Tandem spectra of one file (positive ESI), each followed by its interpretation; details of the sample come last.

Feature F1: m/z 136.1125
- intense, > 30 %: 136.1125 [C9H14N+ precursor]
- moderate, 10–30 %: 91.0543 [C7H7+ (loss of C2H7N)]
- faint, ≤ 10 %: 55.0183 55.9349 79.0216 80.0497 [C5H6N+ (loss of C4H8)] 81.0701 [C6H9+ (loss of C3H5N)] 92.0495 [C6H6N+ (loss of C3H8)] 93.0700 [C7H9+ (loss of C2H5N)] 107.0731 [C7H9N+•] 108.0446 109.0651 109.0762 110.0603 118.0652 119.0243 119.0494 128.9508
Call: The ion is C9H14N+. Elutes at 0.5 min.

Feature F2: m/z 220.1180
- intense, > 30 %: 90.0550 [C3H8NO2+ (loss of C6H10O3)] 202.1080 [C9H16NO4+ (loss of H2O)] 220.1181 [C9H18NO5+ precursor]
- moderate, 10–30 %: 116.0344 [C4H6NO3+ (*C(=O)NCCC(=O)O)] 124.0760 [C7H10NO+ (loss of C2H8O4)] 184.0973 [C9H14NO3+ (loss of 2 H2O)]
- faint, ≤ 10 %: 59.0496 [C3H7O+ (loss of C6H11NO4)] 60.0449 69.0703 [C5H9+ (loss of C4H9NO5)] 72.0447 [C3H6NO+ (loss of C6H12O4)] 85.0649 [C5H9O+ (loss of C4H9NO4)] 86.0966 [C5H12N+ (loss of C4H6O5)] 91.0584 98.0237 [C4H4NO2+ (loss of C5H14O3)] 103.0755 [C5H11O2+ (*C(O)C(C)(C)CO)] 132.1023 142.0866 [C7H12NO2+ (loss of C2H6O3)] 203.1114
Call: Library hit: pantothenic acid; C9H17NO5; [M+H]+; CC(C)(CO)C(O)C(=O)NCCC(=O)O. Class: Organic oxygen compounds / Organooxygen compounds. Elutes at 0.6 min.

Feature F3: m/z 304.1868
- intense, > 30 %: 86.0965 [C5H12N+] 157.1338 [C8H17N2O+ (loss of C5H9NO4)] 187.1445 [C9H19N2O2+ (loss of C4H7NO3)] 209.1288 [C11H17N2O2+ (loss of C2H9NO3)]
- moderate, 10–30 %: 70.0654 [C4H8N+] 74.0603 [C3H8NO+] 84.0809 [C5H10N+] 101.0713 [C4H9N2O+] 125.0714 [C6H9N2O+ (loss of C7H17NO4)] 143.1182 [C7H15N2O+ (loss of C6H11NO4)] 185.1293 [C9H17N2O2+ (loss of C4H9NO3)] 191.1035 [C7H15N2O4+ (loss of C6H11NO)] 210.1324 215.1392 [C10H19N2O3+ (loss of C3H7NO2)]
- faint, ≤ 10 %: 84.0447 [C4H6NO+] 127.0870 [C6H11N2O+ (loss of C7H15NO4)] 132.1024 [C6H14NO2+ (loss of C7H12N2O3)] 142.1233 [C8H16NO+ (loss of C5H10N2O4)]
Call: Likely formula C13H25N3O5 ([M+H]+, ion C13H26N3O5+). Class: Polypeptides. Elutes at 0.6 min.
Candidates for C13H25N3O5 [M+H]+, with the chance of each: Ile-Ala-Thr, CCC(C)C(N)C(=O)NC(C)C(=O)NC(C(=O)O)C(C)O, p=23%; Leu-Ala-Thr, CC(C)CC(N)C(=O)NC(C)C(=O)NC(C(=O)O)C(C)O, p=6%; other, p=71%

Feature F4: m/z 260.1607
- intense, > 30 %: 83.0605 [C4H7N2+ (loss of C7H15NO4)] 84.0445 [C4H6NO+ (loss of C7H16N2O3)] 86.0966 [C5H12N+ (loss of C6H10N2O4)] 197.1290 [C10H17N2O2+ (loss of CH5NO2)] 242.1500 [C11H20N3O3+ (loss of H2O)] 243.1341 [C11H19N2O4+ (loss of NH3)]
- moderate, 10–30 %: 129.0661 [C5H9N2O2+ (loss of C6H13NO2)] 132.1023 [C6H14NO2+ (loss of C5H8N2O2)] 143.1183 [C7H15N2O+ (loss of C4H7NO3)] 196.1451 [C10H18N3O+ (loss of CH2O2 + H2O)] 243.1535
- faint, ≤ 10 %: 70.0655 [C4H8N+ (loss of C7H14N2O4)] 84.0810 [C5H10N+ (loss of C6H12N2O4)] 101.0711 [C4H9N2O+ (loss of C7H13NO3)] 120.0811 [C8H10N+ (loss of C3H12N2O4)] 157.1337 [C8H17N2O+ (loss of C3H5NO3)] 198.1325 244.1374
Call: Likely formula C11H21N3O4 ([M+H]+, ion C11H22N3O4+). Class: Carboxylic acids and derivatives. Elutes at 0.5 min.
Candidates for C11H21N3O4 [M+H]+, with the chance of each: Gln-Ile, CCC(C)C(NC(=O)C(N)CCC(N)=O)C(=O)O, p=10%; Gln-Leu, CC(C)CC(NC(=O)C(N)CCC(N)=O)C(=O)O, p=6%; other, p=84%

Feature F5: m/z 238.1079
- intense, > 30 %: 238.1076 [C12H16NO4+ precursor]
- moderate, 10–30 %: 70.0655 [C4H8N+ (loss of C8H8O4)] 81.0337 [C5H5O+ (loss of C7H11NO3)] 84.0810 [C5H10N+ (loss of C7H6O4)] 89.0598 [C4H9O2+ (loss of C8H7NO2)] 110.0602 [C6H8NO+ (loss of C6H8O3)] 124.0760 [C7H10NO+ (loss of C5H6O3)] 136.0762 [C8H10NO+ (loss of C4H6O3)] 165.1026 192.0660 [C10H10NO3+ (loss of C2H6O)] 192.1025 [C11H14NO2+ (loss of CH2O2)] 193.0977 194.0819 [C10H12NO3+ (loss of C2H4O)] 194.1182 [C11H16NO2+ (loss of CO2)] 220.0972 [C12H14NO3+ (loss of H2O)] 222.1131
- faint, ≤ 10 %: 174.0554 [C10H8NO2+ (loss of C2H8O2)] 222.0758 [C11H12NO4+ (loss of CH4)]
Call: Ion formula probably C12H16NO4+. Elutes at 0.5 min.

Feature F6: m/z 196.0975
- intense, > 30 %: 178.0866 [C10H12NO2+ (loss of H2O)] 196.0975 [C10H14NO3+ precursor]
- moderate, 10–30 %: 81.0337 [C5H5O+ (loss of C5H9NO2)] 96.0445 [C5H6NO+ (loss of C5H8O2)] 110.0603 [C6H8NO+ (loss of C4H6O2)] 150.0917 [C9H12NO+ (loss of CH2O2)] 179.0819
- faint, ≤ 10 %: 70.0654 [C4H8N+ (loss of C6H6O3)] 87.0442 [C4H7O2+ (loss of C6H7NO)] 97.0762 124.0761 [C7H10NO+ (loss of C3H4O2)] 136.0762 [C8H10NO+ (loss of C2H4O2)] 151.0871 152.0707 [C8H10NO2+ (loss of C2H4O)] 168.0657 [C8H10NO3+ (loss of C2H4)] 168.1020 [C9H14NO2+ (loss of CO)] 179.0901 180.0657 [C9H10NO3+ (loss of CH4)]
Call: The ion is C10H14NO3+. Elutes at 0.5 min.

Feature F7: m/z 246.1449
- intense, > 30 %: 86.0966 [C5H12N+ (loss of C5H8N2O4)] 87.0554 [C3H7N2O+ (loss of C7H13NO3)] 141.1027 [C7H13N2O+ (loss of C3H7NO3)] 166.0865 [C9H12NO2+ (loss of CH8N2O2)] 187.1082 [C8H15N2O3+ (loss of C2H5NO)] 212.0922 229.1184 [C10H17N2O4+ (loss of NH3)]
- moderate, 10–30 %: 69.0702 [C5H9+ (loss of C5H11N3O4)] 70.0654 [C4H8N+ (loss of C6H12N2O4)] 72.0811 [C4H10N+ (loss of C6H10N2O4)] 98.0238 [C4H4NO2+ (loss of C6H16N2O2)] 110.0238 [C5H4NO2+ (loss of C5H16N2O2)] 116.0709 [C5H10NO2+ (loss of C5H10N2O2)] 124.0397 [C6H6NO2+ (loss of C4H14N2O2)] 132.1023 [C6H14NO2+ (loss of C4H6N2O2)] 183.1133 [C9H15N2O2+ (loss of CH5NO2)] 200.1400 [C9H18N3O2+ (loss of CH2O2)] 246.1480 [C10H20N3O4+ precursor]
Call: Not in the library, but it fragments like aspartylleucine (CC(C)CC(NC(=O)C(N)CC(=O)O)C(=O)O) offset by -0.9840 = +HN -O. Formula C10H19N3O4, [M+H]+. The scaffold is a hypothesis. Elutes at 0.5 min.

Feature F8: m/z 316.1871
- intense, > 30 %: 70.0654 [C4H8N+] 86.0965 [C5H12N+] 100.0758 [C5H10NO+] 143.1182 [C7H15N2O+ (loss of C7H11NO4)] 200.1398 [C9H18N3O2+ (loss of C5H8O3)] 215.1392 [C10H19N2O3+ (loss of C4H7NO2)]
- moderate, 10–30 %: 72.0811 [C4H10N+] 84.0809 [C5H10N+] 148.0608 [C5H10NO4+ (loss of C9H16N2O)] 155.1182 [C8H15N2O+ (loss of C6H11NO4)] 171.1130 [C8H15N2O2+ (loss of C6H11NO3)] 183.1134 [C9H15N2O2+ (loss of C5H11NO3)] 203.1031 [C8H15N2O4+ (loss of C6H11NO)] 228.1346 [C10H18N3O3+ (loss of C4H8O2)] 230.1865 [C11H24N3O2+ (loss of C3H2O3)]
- faint, ≤ 10 %: 114.0916 [C6H12NO+] 130.0502 [C5H8NO3+ (loss of C9H18N2O2)] 185.1653 [C10H21N2O+ (loss of C4H5NO4)]
Call: Likely formula C14H25N3O5 ([M+H]+, ion C14H26N3O5+). Elutes at 0.5 min.

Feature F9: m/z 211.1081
- intense, > 30 %: 147.0920 [C9H11N2+ (loss of CH2O2 + H2O)] 175.0869 [C10H11N2O+ (loss of 2 H2O)] 185.1038 193.0978 [C10H13N2O2+ (loss of H2O)] 195.1134 211.1081 [C10H15N2O3+ precursor]
- moderate, 10–30 %: 87.0442 [C4H7O2+ (loss of C6H8N2O)] 89.0598 [C4H9O2+ (loss of C6H6N2O)] 126.0552 [C6H8NO2+ (loss of C4H7NO)] 133.0764 [C8H9N2+ (loss of C2H6O3)] 145.0763 [C9H9N2+ (loss of CH6O3)] 151.0868 [C8H11N2O+ (loss of C2H4O2)] 163.0867 [C9H11N2O+ (loss of CH4O2)] 164.1070 165.1026 [C9H13N2O+ (loss of CH2O2)] 166.0865 [C9H12NO2+ (loss of CH3NO)] 177.1025 194.0819 [C10H12NO3+ (loss of NH3)]
Call: The ion is C10H15N2O3+. Elutes at 0.6 min.

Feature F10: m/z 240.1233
- intense, > 30 %: 240.1234 [C12H18NO4+ precursor]
- moderate, 10–30 %: 58.0657 [C3H8N+ (loss of C9H10O4)] 70.0655 [C4H8N+ (loss of C8H10O4)] 84.0810 [C5H10N+ (loss of C7H8O4)] 85.0649 [C5H9O+ (loss of C7H9NO3)] 110.0602 [C6H8NO+ (loss of C6H10O3)] 120.0811 [C8H10N+ (loss of C4H8O4)] 136.0763 [C8H10NO+ (loss of C4H8O3)] 140.0347 [C6H6NO3+ (loss of C6H12O)] 194.1182 [C11H16NO2+ (loss of CH2O2)]
- faint, ≤ 10 %: 81.0337 [C5H5O+ (loss of C7H13NO3)] 124.0760 [C7H10NO+ (loss of C5H8O3)] 130.0867 [C6H12NO2+ (loss of C6H6O2)] 182.0816 [C9H12NO3+ (loss of C3H6O)] 194.0815 [C10H12NO3+ (loss of C2H6O)] 222.1128 [C12H16NO3+ (loss of H2O)] 223.1079 224.0920 [C11H14NO4+ (loss of CH4)]
Call: Likely formula C12H17NO4 ([M+H]+, ion C12H18NO4+). Elutes at 0.5 min.
Candidates for C12H17NO4 [M+H]+, with the chance of each: CC(CO)NC(Cc1ccc(O)cc1)C(=O)O, p=20%; other, p=80%

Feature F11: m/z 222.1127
- intense, > 30 %: 222.1127 [C12H16NO3+ precursor]
- moderate, 10–30 %: 108.0445 [C6H6NO+ (loss of C6H10O2)] 178.0866 [C10H12NO2+ (loss of C2H4O)]
- faint, ≤ 10 %: 56.0500 [C3H6N+ (loss of C9H10O3)] 72.0810 [C4H10N+ (loss of C8H6O3)] 84.0809 [C5H10N+ (loss of C7H6O3)] 87.0441 [C4H7O2+ (loss of C8H9NO)] 120.0811 [C8H10N+ (loss of C4H6O3)] 137.1076 155.9750 160.0394 [C9H6NO2+ (loss of C3H10O)] 176.0707 [C10H10NO2+ (loss of C2H6O)] 176.1070 [C11H14NO+ (loss of CH2O2)] 178.0501 [C9H8NO3+ (loss of C3H8)] 204.1025 [C12H14NO2+ (loss of H2O)] 205.0976 206.0452 206.0816 [C11H12NO3+ (loss of CH4)]
Call: The ion is C12H16NO3+. Elutes at 0.4 min.

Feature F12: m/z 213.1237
- intense, > 30 %: 116.0709 [C5H10NO2+ (loss of C5H7NO)] 177.1026 [C10H13N2O+ (loss of 2 H2O)] 185.1038 195.1134 [C10H15N2O2+ (loss of H2O)] 213.1237 [C10H17N2O3+ precursor]
- moderate, 10–30 %: 70.0655 [C4H8N+ (loss of C6H9NO3)] 72.0811 [C4H10N+ (loss of C6H7NO3)] 86.0966 [C5H12N+ (loss of C5H5NO3)] 102.0551 [C4H8NO2+ (loss of C6H9NO)] 121.0764 [C7H9N2+ (loss of C3H8O3)] 133.0764 [C8H9N2+ (loss of C2H8O3)] 170.0801 196.1168
- faint, ≤ 10 %: 126.0554 [C6H8NO2+ (loss of C4H9NO)] 159.0918 [C10H11N2+ (loss of 3 H2O)] 167.0818 [C8H11N2O2+ (loss of C2H6O)] 178.1059 196.0609
Call: Likely formula C10H16N2O3 ([M+H]+, ion C10H17N2O3+). Elutes at 0.5 min.
Candidates for C10H16N2O3 [M+H]+, with the chance of each: OCCc1cnc(CCO)c(CCO)n1 (in silico), p=16%; other, p=84%
